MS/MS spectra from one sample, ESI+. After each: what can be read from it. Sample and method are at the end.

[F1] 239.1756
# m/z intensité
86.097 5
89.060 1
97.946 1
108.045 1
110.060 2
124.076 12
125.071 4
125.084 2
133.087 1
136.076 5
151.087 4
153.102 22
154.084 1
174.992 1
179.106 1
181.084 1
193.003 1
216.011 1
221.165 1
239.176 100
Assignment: Likely formula C13H22N2O2 ([M+H]+, ion C13H23N2O2+). Confidence 0.74. It comes off at 4.4 min.
Annotated peaks: 239.176: C13H23N2O2+ (precursor); 221.165: C13H21N2O+ loss of H2O; 153.102: C8H13N2O+ loss of C5H10O; 151.087: C8H11N2O+ loss of C5H12O; 136.076: C8H10NO+; 125.071: C6H9N2O+; 124.076: C7H10NO+; 110.060: C6H8NO+; 108.045: C6H6NO+; 86.097: C5H12N+

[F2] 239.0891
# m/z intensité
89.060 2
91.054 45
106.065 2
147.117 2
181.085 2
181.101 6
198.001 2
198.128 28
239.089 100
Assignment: Likely formula C10H16O5 ([M+Na]+, ion C10H16NaO5+). Another ion of the same compound would help confirm this. Confidence 0.91. It comes off at 4.6 min.
Annotated peaks: 239.089: C10H16NaO5+ (precursor); 91.054: C7H7+; 89.060: C4H9O2+

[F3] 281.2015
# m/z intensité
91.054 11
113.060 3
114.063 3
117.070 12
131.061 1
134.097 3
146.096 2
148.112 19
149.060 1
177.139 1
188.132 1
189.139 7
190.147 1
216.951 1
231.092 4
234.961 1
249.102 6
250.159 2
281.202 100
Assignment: Likely formula C19H24N2 ([M+H]+, ion C19H25N2+). Confidence 0.99. It comes off at 5.0 min.
Structure candidates for C19H24N2 [M+H]+, most likely first: 2,5-dibenzyl-1-methylpiperazine, CN1CC(Cc2ccccc2)NCC1Cc1ccccc1 (in silico): 11%; 3,5-dibenzyl-1-methylpiperazine, CN1CC(Cc2ccccc2)NC(Cc2ccccc2)C1: 8%; not listed: 81%
Annotated peaks: 281.202: C19H25N2+ (precursor); 250.159: C18H20N+ loss of CH5N; 189.139: C12H17N2+ loss of C7H8; 148.112: C10H14N+; 146.096: C10H12N+; 134.097: C9H12N+; 131.061: C8H7N2+; 117.070: C9H9+; 91.054: C7H7+

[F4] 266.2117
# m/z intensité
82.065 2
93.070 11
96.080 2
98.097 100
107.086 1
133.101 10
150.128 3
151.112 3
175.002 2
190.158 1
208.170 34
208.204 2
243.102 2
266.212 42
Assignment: Ion formula C16H28NO2+; adduct and structure open. Confidence 0.99. It comes off at 5.6 min.
Annotated peaks: 266.212: C16H28NO2+ (precursor); 208.170: C13H22NO+ loss of C3H6O; 133.101: C10H13+; 98.097: C6H12N+; 93.070: C7H9+

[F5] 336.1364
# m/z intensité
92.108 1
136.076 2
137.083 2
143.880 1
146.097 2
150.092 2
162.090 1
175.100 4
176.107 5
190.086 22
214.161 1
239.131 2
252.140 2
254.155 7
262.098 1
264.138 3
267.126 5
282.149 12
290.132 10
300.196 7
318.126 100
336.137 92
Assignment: Likely formula C18H22ClNO3 ([M+H]+, ion C18H23ClNO3+). Confidence 0.93. It comes off at 6.5 min.
Annotated peaks: 336.137: C18H23ClNO3+ (precursor); 318.126: C18H21ClNO2+ loss of H2O; 290.132: C17H21ClNO+ loss of CH2O2; 282.149: C18H20NO2+ loss of H3ClO; 190.086: C11H12NO2+; 176.107: C11H14NO+

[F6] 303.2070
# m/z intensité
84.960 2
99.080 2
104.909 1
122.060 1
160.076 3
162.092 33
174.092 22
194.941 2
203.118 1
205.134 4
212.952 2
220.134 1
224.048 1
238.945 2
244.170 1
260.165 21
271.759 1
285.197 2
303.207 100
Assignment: Likely formula C18H26N2O2 ([M+H]+, ion C18H27N2O2+). Class: Indoles and derivatives. Confidence 0.96. It comes off at 6.7 min.
Annotated peaks: 303.207: C18H27N2O2+ (precursor); 285.197: C18H25N2O+ loss of H2O; 260.165: C16H22NO2+ loss of C2H5N; 205.134: C12H17N2O+ loss of C6H10O; 174.092: C11H12NO+; 162.092: C10H12NO+; 160.076: C10H10NO+; 122.060: C7H8NO+; 99.080: C6H11O+

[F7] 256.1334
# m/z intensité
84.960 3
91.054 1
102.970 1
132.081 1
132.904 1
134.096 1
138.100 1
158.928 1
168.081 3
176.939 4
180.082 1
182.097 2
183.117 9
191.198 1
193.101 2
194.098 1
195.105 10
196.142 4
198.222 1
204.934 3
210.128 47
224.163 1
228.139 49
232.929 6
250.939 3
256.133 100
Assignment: Likely formula C16H17NO2 ([M+H]+, ion C16H18NO2+). Confidence 0.97. It comes off at 8.8 min.
Annotated peaks: 256.133: C16H18NO2+ (precursor); 228.139: C15H18NO+ loss of CO; 210.128: C15H16N+ loss of CH2O2; 195.105: C14H13N+•; 183.117: C14H15+ loss of C2H3NO2; 182.097: C13H12N+ loss of C3H6O2; 168.081: C12H10N+ loss of C4H8O2

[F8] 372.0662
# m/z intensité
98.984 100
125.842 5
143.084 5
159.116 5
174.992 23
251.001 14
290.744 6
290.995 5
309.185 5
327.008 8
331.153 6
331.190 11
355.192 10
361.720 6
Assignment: No annotation. It comes off at 9.4 min.

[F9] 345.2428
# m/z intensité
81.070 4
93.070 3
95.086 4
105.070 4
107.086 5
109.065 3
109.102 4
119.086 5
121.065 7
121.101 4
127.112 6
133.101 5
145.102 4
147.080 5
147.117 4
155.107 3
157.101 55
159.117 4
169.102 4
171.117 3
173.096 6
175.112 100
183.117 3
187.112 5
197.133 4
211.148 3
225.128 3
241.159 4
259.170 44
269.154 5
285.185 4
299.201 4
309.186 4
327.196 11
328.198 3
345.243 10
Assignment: Ion formula C22H33O3+; adduct and structure open. Confidence 0.98. It comes off at 9.8 min.
Annotated peaks: 345.243: C22H33O3+ (precursor); 285.185: C19H25O2+ loss of C3H8O; 259.170: C17H23O2+ loss of C5H10O; 241.159: C17H21O+; 197.133: C15H17+; 187.112: C13H15O+; 175.112: C12H15O+; 173.096: C12H13O+; 157.101: C12H13+; 147.080: C10H11O+; 145.102: C11H13+; 133.101: C10H13+; 127.112: C8H15O+; 121.101: C9H13+; 121.065: C8H9O+; 119.086: C9H11+; 107.086: C8H11+; 105.070: C8H9+; 95.086: C7H11+

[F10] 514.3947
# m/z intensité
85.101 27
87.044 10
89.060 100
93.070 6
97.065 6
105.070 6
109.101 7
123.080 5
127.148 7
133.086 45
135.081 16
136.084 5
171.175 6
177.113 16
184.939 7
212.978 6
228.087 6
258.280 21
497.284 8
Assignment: Ion formula C25H56NO9+; adduct and structure open. Class: Organooxygen compounds. Confidence 0.99. It comes off at 10.0 min.
Annotated peaks: 258.280: C16H36NO+; 177.113: C8H17O4+; 171.175: C11H23O+; 135.081: C9H11O+; 133.086: C6H13O3+; 127.148: C9H19+; 123.080: C8H11O+; 109.101: C8H13+; 105.070: C8H9+; 97.065: C6H9O+; 93.070: C7H9+; 89.060: C4H9O2+; 87.044: C4H7O2+; 85.101: C6H13+

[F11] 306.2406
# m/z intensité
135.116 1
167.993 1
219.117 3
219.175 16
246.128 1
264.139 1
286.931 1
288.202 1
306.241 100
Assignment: Ion formula C17H33NNaO2+; adduct and structure open. Another ion of the same compound would help confirm this. Confidence 0.98. It comes off at 10.3 min.
Annotated peaks: 306.241: C17H33NNaO2+ (precursor); 219.175: C15H23O+ loss of C2H10NNaO; 135.116: C10H15+

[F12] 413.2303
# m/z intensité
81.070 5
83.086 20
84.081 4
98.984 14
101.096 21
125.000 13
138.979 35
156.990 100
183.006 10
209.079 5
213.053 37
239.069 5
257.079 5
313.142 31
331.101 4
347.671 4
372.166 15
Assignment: Likely formula C18H37O8P ([M+H]+, ion C18H38O8P+). Confidence 0.94. It comes off at 10.4 min.
Structure candidates for C18H37O8P [M+H]+, most likely first: CCCCOCCOP(=O)(OCCOCCCC)OCC(=O)OCCCC (in silico): 17%; not listed: 83%
Annotated peaks: 313.142: C12H26O7P+; 257.079: C8H18O7P+; 239.069: C8H16O6P+; 213.053: C6H14O6P+; 183.006: C4H8O6P+; 156.990: C2H6O6P+; 138.979: C2H4O5P+; 125.000: C2H6O4P+; 101.096: C6H13O+; 98.984: H4O4P+; 83.086: C6H11+; 81.070: C6H9+

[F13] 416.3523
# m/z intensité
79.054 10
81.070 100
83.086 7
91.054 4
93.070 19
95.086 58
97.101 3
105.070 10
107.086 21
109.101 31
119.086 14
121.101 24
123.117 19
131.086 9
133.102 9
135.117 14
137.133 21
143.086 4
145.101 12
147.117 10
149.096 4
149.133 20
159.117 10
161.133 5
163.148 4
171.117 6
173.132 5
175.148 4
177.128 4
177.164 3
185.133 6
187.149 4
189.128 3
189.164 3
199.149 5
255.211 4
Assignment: Ion formula C27H46NO2+; adduct and structure open. Confidence 0.97. It comes off at 11.5 min.
Annotated peaks: 255.211: C19H27+; 199.149: C15H19+; 187.149: C14H19+; 185.133: C14H17+; 175.148: C13H19+; 173.132: C13H17+; 171.117: C13H15+; 161.133: C12H17+; 159.117: C12H15+; 149.133: C11H17+; 149.096: C10H13O+; 147.117: C11H15+; 145.101: C11H13+; 137.133: C10H17+; 135.117: C10H15+; 133.102: C10H13+; 131.086: C10H11+; 123.117: C9H15+; 121.101: C9H13+; 119.086: C9H11+; 109.101: C8H13+; 107.086: C8H11+; 105.070: C8H9+; 95.086: C7H11+; 93.070: C7H9+; 91.054: C7H7+; 83.086: C6H11+; 81.070: C6H9+; 79.054: C6H7+

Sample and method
Source given for the study: environmental samples
Acquired on: Q Exactive
Extract: solid phase extraction (PPL), methanol
Material: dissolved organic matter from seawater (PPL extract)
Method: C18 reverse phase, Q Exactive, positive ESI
Data set: Lab ETNP 2017 and 2018
